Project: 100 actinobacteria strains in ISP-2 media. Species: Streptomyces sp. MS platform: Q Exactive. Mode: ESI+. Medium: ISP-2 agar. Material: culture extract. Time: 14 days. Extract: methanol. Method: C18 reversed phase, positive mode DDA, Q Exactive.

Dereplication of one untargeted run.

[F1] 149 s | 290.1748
105.0699: I = 30 (C8H9+)
119.0856: I = 54 (C9H11+)
131.0855: I = 102 (C10H11+)
138.0914: I = 26 (C8H12NO+)
145.1012: I = 49 (C11H13+)
228.1747: I = 76 (C16H22N+ (loss of CH2O3))
246.1490: I = 85 (C15H20NO2+ (loss of C2H4O))
246.1852: I = 160 (C16H24NO+ (loss of CO2))
272.1645: I = 121 (C17H22NO2+ (loss of H2O))
290.1750: I = 999 (C17H24NO3+ precursor)
-> Ion formula C17H24NO3+; adduct and structure open. Estimated probability 0.99.

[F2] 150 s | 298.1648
121.0284: I = 163 (C7H5O2+)
185.0960: I = 234 (C13H13O+)
198.0760: I = 280 (C9H12NO4+)
203.1065: I = 631 (C13H15O2+ (loss of C2H9NO3))
217.1223: I = 251 (C14H17O2+ (loss of CH7NO3))
244.1332: I = 377 (C15H18NO2+ (loss of 3 H2O))
245.1172: I = 678 (C15H17O3+ (loss of 2 H2O + NH3))
262.1437: I = 593 (C15H20NO3+ (loss of 2 H2O))
263.1277: I = 532 (C15H19O4+ (loss of H2O + NH3))
280.1543: I = 999 (C15H22NO4+ (loss of H2O))
-> Ion formula C15H24NO5+; adduct and structure open. Estimated probability 1.00.

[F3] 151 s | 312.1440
109.0647: I = 120 (C7H9O+)
152.0705: I = 138 (C8H10NO2+)
217.0858: I = 158 (C13H13O3+ (loss of C2H9NO3))
232.0965: I = 133 (C13H14NO3+ (loss of C2H8O3))
248.1280: I = 253 (C14H18NO3+ (loss of CH2O2 + H2O))
258.1123: I = 977 (C15H16NO3+ (loss of 3 H2O))
259.0963: I = 620 (C15H15O4+ (loss of 2 H2O + NH3))
276.1228: I = 999 (C15H18NO4+ (loss of 2 H2O))
277.1068: I = 349 (C15H17O5+ (loss of H2O + NH3))
294.1333: I = 295 (C15H20NO5+ (loss of H2O))
-> Ion formula C15H22NO6+; adduct and structure open. Estimated probability 1.00.

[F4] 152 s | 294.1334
217.0858: I = 176 (C13H13O3+ (loss of C2H7NO2))
232.0966: I = 173 (C13H14NO3+ (loss of C2H6O2))
232.2058: I = 119
258.1123: I = 776 (C15H16NO3+ (loss of 2 H2O))
259.0963: I = 418 (C15H15O4+ (loss of H2O + NH3))
259.1157: I = 67
276.1228: I = 999 (C15H18NO4+ (loss of H2O))
277.1070: I = 332 (C15H17O5+ (loss of NH3))
277.1259: I = 90
294.1333: I = 456 (C15H20NO5+ precursor)
-> Ion formula C15H20NO5+; adduct and structure open. Estimated probability 1.00.

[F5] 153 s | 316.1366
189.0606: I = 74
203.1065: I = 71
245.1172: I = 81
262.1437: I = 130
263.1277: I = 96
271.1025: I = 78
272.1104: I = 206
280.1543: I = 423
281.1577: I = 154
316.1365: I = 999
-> Not annotated.

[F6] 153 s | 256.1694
106.0650: I = 18 (C7H8N+)
130.0650: I = 27 (C9H8N+)
145.1010: I = 237 (C11H13+)
158.0963: I = 15 (C11H12N+ (loss of C6H10O))
168.0807: I = 17 (C12H10N+ (loss of C5H12O))
184.1119: I = 57 (C13H14N+ (loss of C4H8O))
214.1588: I = 24 (C15H20N+ (loss of C2H2O))
228.1745: I = 28 (C16H22N+ (loss of CO))
238.1588: I = 159 (C17H20N+ (loss of H2O))
256.1693: I = 999 (C17H22NO+ precursor)
-> Ion formula C17H22NO+; adduct and structure open. Estimated probability 1.00.

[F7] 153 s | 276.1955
105.0698: I = 109 (C8H9+)
107.0854: I = 34 (C8H11+)
109.0648: I = 34 (C7H9O+)
119.0855: I = 87 (C9H11+)
147.1167: I = 288 (C11H15+)
160.1120: I = 39 (C11H14N+)
258.1123: I = 65
258.1852: I = 199 (C17H24NO+ (loss of H2O))
259.0963: I = 31
276.1956: I = 999 (C17H26NO2+ precursor)
-> Ion formula C17H26NO2+; adduct and structure open. Estimated probability 1.00.

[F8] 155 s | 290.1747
110.0964: I = 37 (C7H12N+)
131.0855: I = 90 (C10H11+)
188.1433: I = 89 (C13H18N+)
212.1280: I = 50 (C11H18NO3+ (loss of C6H6))
228.1747: I = 217 (C16H22N+ (loss of CH2O3))
230.1539: I = 108 (C15H20NO+ (loss of C2H4O2))
231.1620: I = 44 (C15H21NO+•)
246.1852: I = 53 (C16H24NO+ (loss of CO2))
272.1644: I = 136 (C17H22NO2+ (loss of H2O))
290.1749: I = 999 (C17H24NO3+ precursor)
-> Ion formula C17H24NO3+; adduct and structure open. Estimated probability 0.98.

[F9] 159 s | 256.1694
116.0706: I = 58
130.0651: I = 36 (C9H8N+)
137.0961: I = 43 (C9H13O+)
145.1012: I = 327 (C11H13+)
184.1120: I = 49 (C13H14N+ (loss of C4H8O))
187.0755: I = 26
191.9714: I = 36
215.0701: I = 30
238.1590: I = 225 (C17H20N+ (loss of H2O))
256.1695: I = 999 (C17H22NO+ precursor)
-> Ion formula C17H22NO+; adduct and structure open. Estimated probability 1.00.

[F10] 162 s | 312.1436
180.0653: I = 139 (C9H10NO3+)
189.0908: I = 141 (C12H13O2+)
198.0758: I = 719 (C9H12NO4+)
217.0858: I = 490 (C13H13O3+ (loss of C2H9NO3))
231.1014: I = 175 (C14H15O3+ (loss of CH7NO3))
248.1279: I = 197 (C14H18NO3+ (loss of CH2O2 + H2O))
258.1123: I = 914 (C15H16NO3+ (loss of 3 H2O))
259.0963: I = 999 (C15H15O4+ (loss of 2 H2O + NH3))
276.1228: I = 779 (C15H18NO4+ (loss of 2 H2O))
277.1068: I = 186 (C15H17O5+ (loss of H2O + NH3))
-> Ion formula C15H22NO6+; adduct and structure open. Estimated probability 1.00.

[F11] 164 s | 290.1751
109.0648: I = 83 (C7H9O+)
114.0550: I = 799 (C5H8NO2+)
138.0913: I = 223 (C8H12NO+)
152.1070: I = 62 (C9H14NO+)
161.0961: I = 75 (C11H13O+)
177.1273: I = 62 (C12H17O+)
246.1853: I = 79 (C16H24NO+ (loss of CO2))
258.1852: I = 80
272.1645: I = 164 (C17H22NO2+ (loss of H2O))
290.1750: I = 999 (C17H24NO3+ precursor)
-> Ion formula C17H24NO3+; adduct and structure open. Estimated probability 0.99.

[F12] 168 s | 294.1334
201.1232: I = 228
216.1019: I = 246 (C13H14NO2+ (loss of C2H6O3))
217.0859: I = 233 (C13H13O3+ (loss of C2H7NO2))
227.1389: I = 171
234.1124: I = 649 (C13H16NO3+ (loss of C2H4O2))
235.0964: I = 198 (C13H15O4+ (loss of C2H5NO))
258.1124: I = 880 (C15H16NO3+ (loss of 2 H2O))
259.0964: I = 181 (C15H15O4+ (loss of H2O + NH3))
276.1229: I = 999 (C15H18NO4+ (loss of H2O))
294.1334: I = 654 (C15H20NO5+ precursor)
-> Ion formula C15H20NO5+; adduct and structure open. Estimated probability 0.99.

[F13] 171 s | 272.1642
110.0600: I = 50 (C6H8NO+)
116.0706: I = 45 (C5H10NO2+)
140.0705: I = 20 (C7H10NO2+)
145.1012: I = 202 (C11H13+)
146.0600: I = 27 (C9H8NO+)
200.1069: I = 57 (C13H14NO+ (loss of C4H8O))
230.1538: I = 26 (C15H20NO+ (loss of C2H2O))
254.1539: I = 312 (C17H20NO+ (loss of H2O))
255.1574: I = 27
272.1645: I = 999 (C17H22NO2+ precursor)
-> Ion formula C17H22NO2+; adduct and structure open. Estimated probability 1.00.

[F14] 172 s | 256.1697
130.0651: I = 52 (C9H8N+)
137.0961: I = 41 (C9H13O+)
145.1012: I = 589 (C11H13+)
168.0808: I = 53 (C12H10N+ (loss of C5H12O))
184.1120: I = 68 (C13H14N+ (loss of C4H8O))
191.9715: I = 42
214.1590: I = 39 (C15H20N+ (loss of C2H2O))
238.1590: I = 469 (C17H20N+ (loss of H2O))
239.1624: I = 42
256.1695: I = 999 (C17H22NO+ precursor)
-> Ion formula C17H22NO+; adduct and structure open. Estimated probability 1.00.

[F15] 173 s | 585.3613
166.0864: I = 114 (C9H12NO2+)
168.1019: I = 186 (C9H14NO2+)
183.1128: I = 134 (C9H15N2O2+)
185.1284: I = 135 (C9H17N2O2+)
201.1234: I = 331 (C9H17N2O3+)
267.1340: I = 433
285.1448: I = 163
385.2446: I = 999 (C18H33N4O5+)
386.2482: I = 112
585.3604: I = 849 (C27H49N6O8+ precursor)
-> C27H48N6O8, seen as [M+H]+. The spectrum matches dehydroxynocardamine, O=C1CCC(=O)NCCCCCN(O)C(=O)CCC(=O)NCCCCCN(O)C(=O)CCC(=O)NCCCCCN1 (MSI level 2). Belongs to Phenylpropanoids and polyketides / Macrolactams.

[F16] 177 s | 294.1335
137.0598: I = 50 (C8H9O2+)
217.0860: I = 405 (C13H13O3+ (loss of C2H7NO2))
231.1017: I = 58 (C14H15O3+ (loss of CH5NO2))
234.1124: I = 59 (C13H16NO3+ (loss of C2H4O2))
258.1125: I = 532 (C15H16NO3+ (loss of 2 H2O))
259.0965: I = 999 (C15H15O4+ (loss of H2O + NH3))
260.0999: I = 83
276.1231: I = 697 (C15H18NO4+ (loss of H2O))
277.1068: I = 250 (C15H17O5+ (loss of NH3))
277.1261: I = 56
-> Ion formula C15H20NO5+; adduct and structure open. Estimated probability 1.00.

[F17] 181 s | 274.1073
187.0753: I = 84 (C12H11O2+ (loss of C3H5NO2))
201.0908: I = 37
211.0754: I = 20
214.0861: I = 999 (C13H12NO2+ (loss of C2H4O2))
215.0701: I = 222 (C13H11O3+ (loss of C2H5NO))
215.0893: I = 77
229.0859: I = 77 (C14H13O3+ (loss of CH3NO))
233.0807: I = 51 (C13H13O4+ (loss of C2H3N))
257.0807: I = 33
274.1072: I = 106 (C15H16NO4+ precursor)
-> Ion formula C15H16NO4+; adduct and structure open. Estimated probability 0.99.

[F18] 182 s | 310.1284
214.0862: I = 761 (C13H12NO2+ (loss of C2H8O4))
215.0702: I = 376 (C13H11O3+ (loss of C2H9NO3))
229.0859: I = 134 (C14H13O3+ (loss of CH7NO3))
232.0969: I = 79 (C13H14NO3+ (loss of C2H6O3))
233.0808: I = 201 (C13H13O4+ (loss of C2H7NO2))
257.0808: I = 153 (C15H13O4+ (loss of 2 H2O + NH3))
274.1073: I = 999 (C15H16NO4+ (loss of 2 H2O))
275.0912: I = 226 (C15H15O5+ (loss of H2O + NH3))
275.1104: I = 78
292.1179: I = 83 (C15H18NO5+ (loss of H2O))
-> Likely formula C15H19NO6 ([M+H]+, ion C15H20NO6+). Estimated probability 0.73.

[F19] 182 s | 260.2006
122.0964: I = 57 (C8H12N+)
128.0341: I = 28
134.0963: I = 44 (C9H12N+)
145.1011: I = 29 (C11H13+)
148.1120: I = 33 (C10H14N+)
168.1019: I = 45
196.0967: I = 98
214.1073: I = 59
242.1902: I = 200 (C17H24N+ (loss of H2O))
260.2008: I = 999 (C17H26NO+ precursor)
-> Ion formula C17H26NO+; adduct and structure open. Estimated probability 1.00.

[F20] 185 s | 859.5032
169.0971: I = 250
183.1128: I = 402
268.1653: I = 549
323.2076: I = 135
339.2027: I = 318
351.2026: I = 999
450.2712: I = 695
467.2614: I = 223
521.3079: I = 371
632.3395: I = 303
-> Unassigned.

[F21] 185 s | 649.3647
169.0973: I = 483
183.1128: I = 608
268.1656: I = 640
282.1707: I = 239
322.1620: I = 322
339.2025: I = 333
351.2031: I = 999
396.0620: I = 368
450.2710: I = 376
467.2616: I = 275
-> No annotation.

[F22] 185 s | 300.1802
156.0653: I = 539 (C7H10NO3+)
174.0759: I = 374
189.0907: I = 92 (C12H13O2+)
219.1377: I = 229 (C14H19O2+ (loss of CH7NO3))
229.1221: I = 348 (C15H17O2+ (loss of H9NO3))
246.1486: I = 607 (C15H20NO2+ (loss of 3 H2O))
247.1326: I = 927 (C15H19O3+ (loss of 2 H2O + NH3))
264.1591: I = 613 (C15H22NO3+ (loss of 2 H2O))
265.1431: I = 999 (C15H21O4+ (loss of H2O + NH3))
282.1696: I = 258 (C15H24NO4+ (loss of H2O))
-> Level 3: related to the [M+H]+ ion of Cycloheximide, CC1CC(C)C(=O)C(C(O)CC2CC(=O)N=C(O)C2)C1, with +H2O (+18.0106 Da). (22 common, 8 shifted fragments) That gives C15H26NO5+. The scaffold is a hypothesis.

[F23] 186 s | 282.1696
187.1117: I = 133 (C13H15O+ (loss of C2H9NO3))
201.1272: I = 139 (C14H17O+ (loss of CH7NO3))
205.1222: I = 182 (C13H17O2+ (loss of C2H7NO2))
219.1379: I = 320 (C14H19O2+ (loss of CH5NO2))
229.1223: I = 545 (C15H17O2+ (loss of 2 H2O + NH3))
246.1488: I = 954 (C15H20NO2+ (loss of 2 H2O))
247.1328: I = 999 (C15H19O3+ (loss of H2O + NH3))
264.1593: I = 654 (C15H22NO3+ (loss of H2O))
265.1433: I = 424 (C15H21O4+ (loss of NH3))
282.1698: I = 172 (C15H24NO4+ precursor)
-> Putatively Cycloheximide (C15H23NO4, [M+H]+): CC1CC(C)C(=O)C(C(O)CC2CC(=O)N=C(O)C2)C1. Class: Organoheterocyclic compounds > Piperidines. May be an in-source fragment of F21.

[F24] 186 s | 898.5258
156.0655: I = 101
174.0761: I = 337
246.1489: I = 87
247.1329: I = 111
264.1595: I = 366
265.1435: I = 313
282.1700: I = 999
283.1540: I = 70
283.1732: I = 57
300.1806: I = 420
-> Unassigned.

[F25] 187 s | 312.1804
114.0550: I = 999 (C5H8NO2+)
137.0597: I = 161 (C8H9O2+)
140.1069: I = 228 (C8H14NO+)
152.0706: I = 388 (C8H10NO2+)
180.0655: I = 201 (C9H10NO3+)
198.0761: I = 217 (C9H12NO4+)
210.1488: I = 199 (C12H20NO2+)
276.1592: I = 141 (C16H22NO3+ (loss of 2 H2O))
277.1071: I = 249
312.1806: I = 730 (C16H26NO5+ precursor)
-> Ion formula C16H26NO5+; adduct and structure open. Estimated probability 1.00.

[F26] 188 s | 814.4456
169.0972: I = 265 (C8H13N2O2+)
183.1128: I = 413 (C9H15N2O2+)
268.1656: I = 492 (C13H22N3O3+)
323.2078: I = 103
339.2027: I = 313
351.2027: I = 999
450.2711: I = 513
467.2615: I = 157
521.3080: I = 224
632.3402: I = 170
-> Likely formula C39H59N9O10 ([M+H]+, ion C39H60N9O10+). Class: Carboxylic acids and derivatives. Estimated probability 0.98.

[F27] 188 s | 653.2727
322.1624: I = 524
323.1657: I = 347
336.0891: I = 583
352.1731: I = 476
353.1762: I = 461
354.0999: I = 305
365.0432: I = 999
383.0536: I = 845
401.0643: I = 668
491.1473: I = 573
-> Not annotated.

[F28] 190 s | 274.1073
112.0392: I = 67 (C5H6NO2+)
145.0647: I = 46 (C10H9O+)
163.0753: I = 255 (C10H11O2+)
187.0753: I = 28
201.0908: I = 23
214.0861: I = 999 (C13H12NO2+ (loss of C2H4O2))
215.0702: I = 56 (C13H11O3+ (loss of C2H5NO))
215.0896: I = 75
256.0967: I = 35
274.1072: I = 207 (C15H16NO4+ precursor)
-> Ion formula C15H16NO4+; adduct and structure open. Estimated probability 0.99.

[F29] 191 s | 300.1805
156.0653: I = 429 (C7H10NO3+)
174.0759: I = 270
205.1221: I = 104 (C13H17O2+ (loss of C2H9NO3))
219.1378: I = 237 (C14H19O2+ (loss of CH7NO3))
229.1221: I = 399 (C15H17O2+ (loss of H9NO3))
246.1486: I = 610 (C15H20NO2+ (loss of 3 H2O))
247.1326: I = 999 (C15H19O3+ (loss of 2 H2O + NH3))
264.1591: I = 615 (C15H22NO3+ (loss of 2 H2O))
265.1431: I = 920 (C15H21O4+ (loss of H2O + NH3))
282.1696: I = 247 (C15H24NO4+ (loss of H2O))
-> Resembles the [M+H]+ spectrum of Cycloheximide (CC1CC(C)C(=O)C(C(O)CC2CC(=O)N=C(O)C2)C1, m/z 282.1700); the precursor differs by +H2O. 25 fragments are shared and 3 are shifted. That gives C15H26NO5+. Likely change: water added: a hydrated form, or a less dehydrated ion of the same compound. Treat the relationship as a lead only.

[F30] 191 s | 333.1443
138.0549: I = 92 (C7H8NO2+)
245.1284: I = 607 (C14H17N2O2+ (loss of C3H4O3))
269.1283: I = 75 (C16H17N2O2+ (loss of CH2O2 + H2O))
271.1440: I = 153 (C16H19N2O2+ (loss of CH2O3))
273.1233: I = 326 (C15H17N2O3+ (loss of C2H4O2))
287.1390: I = 747 (C16H19N2O3+ (loss of CH2O2))
305.1495: I = 999 (C16H21N2O4+ (loss of CO))
306.1530: I = 92
315.1338: I = 576 (C17H19N2O4+ (loss of H2O))
333.1448: I = 148 (C17H21N2O5+ precursor)
-> Likely formula C17H20N2O5 ([M+H]+, ion C17H21N2O5+). Estimated probability 0.79.

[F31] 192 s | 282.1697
157.1012: I = 137 (C12H13+)
185.0960: I = 132 (C13H13O+ (loss of C2H11NO3))
187.1116: I = 144 (C13H15O+ (loss of C2H9NO3))
205.1222: I = 192 (C13H17O2+ (loss of C2H7NO2))
219.1379: I = 293 (C14H19O2+ (loss of CH5NO2))
229.1223: I = 582 (C15H17O2+ (loss of 2 H2O + NH3))
246.1488: I = 799 (C15H20NO2+ (loss of 2 H2O))
247.1328: I = 999 (C15H19O3+ (loss of H2O + NH3))
264.1593: I = 509 (C15H22NO3+ (loss of H2O))
265.1433: I = 434 (C15H21O4+ (loss of NH3))
-> [M+H]+ of Cycloheximide (C15H23NO4); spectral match. CC1CC(C)C(=O)C(C(O)CC2CC(=O)N=C(O)C2)C1. (Piperidines)

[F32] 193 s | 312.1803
114.0549: I = 999 (C5H8NO2+)
137.0597: I = 232 (C8H9O2+)
140.1069: I = 447 (C8H14NO+)
152.0706: I = 432 (C8H10NO2+)
180.0654: I = 217 (C9H10NO3+)
198.0759: I = 210 (C9H12NO4+)
210.1488: I = 180 (C12H20NO2+)
276.1594: I = 245 (C16H22NO3+ (loss of 2 H2O))
294.1698: I = 166 (C16H24NO4+ (loss of H2O))
312.1804: I = 310 (C16H26NO5+ precursor)
-> Ion formula C16H26NO5+; adduct and structure open. Estimated probability 1.00.

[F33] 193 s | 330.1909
114.0550: I = 999 (C5H8NO2+)
137.0597: I = 185 (C8H9O2+)
140.1069: I = 377 (C8H14NO+)
152.0706: I = 416 (C8H10NO2+)
180.0654: I = 223 (C9H10NO3+)
198.0760: I = 220 (C9H12NO4+)
210.1488: I = 178 (C12H20NO2+)
276.1594: I = 249 (C16H22NO3+ (loss of 3 H2O))
294.1698: I = 178 (C16H24NO4+ (loss of 2 H2O))
312.1804: I = 360 (C16H26NO5+ (loss of H2O))
-> Likely formula C16H27NO6 ([M+H]+, ion C16H28NO6+). Class: Hydroxy acids and derivatives. Estimated probability 0.96.
Structure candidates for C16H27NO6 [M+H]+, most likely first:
- CC=C(C)C(O)C(C)C(=O)NCC(=O)C(C)C(O)C(C)C(=O)O (in silico) (19%)
- something else (81%)

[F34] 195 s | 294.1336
120.0808: I = 39
217.0860: I = 361 (C13H13O3+ (loss of C2H7NO2))
231.1017: I = 44 (C14H15O3+ (loss of CH5NO2))
258.1125: I = 277 (C15H16NO3+ (loss of 2 H2O))
259.0965: I = 999 (C15H15O4+ (loss of H2O + NH3))
260.0999: I = 87
276.1231: I = 316 (C15H18NO4+ (loss of H2O))
277.1071: I = 192 (C15H17O5+ (loss of NH3))
277.1261: I = 35
294.1340: I = 28 (C15H20NO5+ precursor)
-> Ion formula C15H20NO5+; adduct and structure open. Estimated probability 1.00.

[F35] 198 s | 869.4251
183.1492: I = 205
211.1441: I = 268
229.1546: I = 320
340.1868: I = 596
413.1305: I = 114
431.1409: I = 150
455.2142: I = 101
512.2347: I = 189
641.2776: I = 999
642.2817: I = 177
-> Unassigned.

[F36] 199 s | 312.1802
114.0550: I = 999 (C5H8NO2+)
140.1069: I = 557 (C8H14NO+)
152.0706: I = 389 (C8H10NO2+)
180.0654: I = 281 (C9H10NO3+)
234.1124: I = 474 (C13H16NO3+ (loss of C3H10O2))
266.1385: I = 341 (C14H20NO4+ (loss of C2H6O))
267.1127: I = 251
276.1593: I = 301 (C16H22NO3+ (loss of 2 H2O))
294.1335: I = 858
312.1802: I = 290 (C16H26NO5+ precursor)
-> Ion formula C16H26NO5+; adduct and structure open. Estimated probability 1.00.

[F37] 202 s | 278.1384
135.0804: I = 131 (C9H11O+)
159.0804: I = 912 (C11H11O+)
175.0753: I = 444 (C11H11O2+)
201.0909: I = 771 (C13H13O2+ (loss of C2H7NO2))
218.1175: I = 104 (C13H16NO2+ (loss of C2H4O2))
242.1175: I = 166 (C15H16NO2+ (loss of 2 H2O))
243.1015: I = 999 (C15H15O3+ (loss of H2O + NH3))
260.1280: I = 425 (C15H18NO3+ (loss of H2O))
261.1122: I = 135 (C15H17O4+ (loss of NH3))
278.1385: I = 157 (C15H20NO4+ precursor)
-> Ion formula C15H20NO4+; adduct and structure open. Estimated probability 1.00.

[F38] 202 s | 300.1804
156.0655: I = 379 (C7H10NO3+)
174.0760: I = 246
205.1223: I = 97 (C13H17O2+ (loss of C2H9NO3))
219.1379: I = 231 (C14H19O2+ (loss of CH7NO3))
229.1223: I = 328 (C15H17O2+ (loss of H9NO3))
246.1488: I = 592 (C15H20NO2+ (loss of 3 H2O))
247.1328: I = 912 (C15H19O3+ (loss of 2 H2O + NH3))
264.1594: I = 631 (C15H22NO3+ (loss of 2 H2O))
265.1433: I = 999 (C15H21O4+ (loss of H2O + NH3))
282.1699: I = 301 (C15H24NO4+ (loss of H2O))
-> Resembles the [M+H]+ spectrum of Cycloheximide (CC1CC(C)C(=O)C(C(O)CC2CC(=O)N=C(O)C2)C1, m/z 282.1700); the precursor differs by +H2O. (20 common, 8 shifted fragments) Ion formula C15H26NO5+. The link is tentative.
